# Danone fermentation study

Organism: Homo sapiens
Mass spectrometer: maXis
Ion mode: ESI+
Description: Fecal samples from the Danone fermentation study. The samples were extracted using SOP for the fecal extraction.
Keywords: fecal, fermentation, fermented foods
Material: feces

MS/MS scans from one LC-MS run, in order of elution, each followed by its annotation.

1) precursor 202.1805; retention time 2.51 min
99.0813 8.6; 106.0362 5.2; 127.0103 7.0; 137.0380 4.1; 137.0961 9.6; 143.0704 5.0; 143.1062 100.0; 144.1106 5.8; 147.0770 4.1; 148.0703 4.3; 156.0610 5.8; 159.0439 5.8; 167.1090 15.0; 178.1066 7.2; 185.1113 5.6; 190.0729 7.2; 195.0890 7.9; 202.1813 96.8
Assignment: Ion formula C11H24NO2+; adduct and structure open. (p = 0.92).
Peak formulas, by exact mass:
  m/z 202.1813 C11H24NO2+ (precursor)
  m/z 143.1062 C8H15O2+
  m/z 99.0813 C6H11O+

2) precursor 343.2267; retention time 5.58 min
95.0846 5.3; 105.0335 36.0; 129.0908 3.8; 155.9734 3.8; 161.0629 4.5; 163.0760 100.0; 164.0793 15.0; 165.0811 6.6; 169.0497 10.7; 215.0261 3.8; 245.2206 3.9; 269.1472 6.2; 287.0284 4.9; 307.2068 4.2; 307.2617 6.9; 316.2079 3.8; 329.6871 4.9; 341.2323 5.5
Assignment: Ion formula C22H31O3+; adduct and structure open. (p = 0.99).
Candidates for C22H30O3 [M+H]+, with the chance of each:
  siccanin, Cc1cc(O)c2c(c1)OC1(C)CCC3C(C)(C)CCCC34COC2C14 25%
  something else 75%
Peak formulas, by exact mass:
  m/z 307.2068 C22H27O+
  m/z 163.0760 C10H11O2+
  m/z 105.0335 C7H5O+

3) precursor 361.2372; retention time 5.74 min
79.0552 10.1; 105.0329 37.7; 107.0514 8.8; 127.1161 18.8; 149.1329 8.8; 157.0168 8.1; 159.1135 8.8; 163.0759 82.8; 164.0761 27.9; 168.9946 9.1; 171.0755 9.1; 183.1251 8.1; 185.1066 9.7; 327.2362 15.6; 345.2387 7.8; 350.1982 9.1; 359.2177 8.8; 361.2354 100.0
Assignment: Ion formula C22H33O4+; adduct and structure open. (p = 0.97).
Peak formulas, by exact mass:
  m/z 361.2354 C22H33O4+ (precursor)
  m/z 163.0759 C10H11O2+
  m/z 149.1329 C11H17+
  m/z 105.0329 C7H5O+
  m/z 79.0552 C6H7+

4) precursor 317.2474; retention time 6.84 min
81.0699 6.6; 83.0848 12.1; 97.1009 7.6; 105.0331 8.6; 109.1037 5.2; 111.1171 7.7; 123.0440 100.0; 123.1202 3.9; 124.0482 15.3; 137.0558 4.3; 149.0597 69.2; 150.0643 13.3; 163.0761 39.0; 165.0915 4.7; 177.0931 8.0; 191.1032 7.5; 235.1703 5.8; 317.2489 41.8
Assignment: Ion formula C21H33O2+; adduct and structure open. (p = 1.00).
Peak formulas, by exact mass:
  m/z 317.2489 C21H33O2+ (precursor)
  m/z 235.1703 C15H23O2+
  m/z 165.0915 C10H13O2+
  m/z 163.0761 C10H11O2+
  m/z 149.0597 C9H9O2+
  m/z 123.0440 C7H7O2+
  m/z 111.1171 C8H15+
  m/z 105.0331 C7H5O+
  m/z 97.1009 C7H13+
  m/z 83.0848 C6H11+
  m/z 81.0699 C6H9+
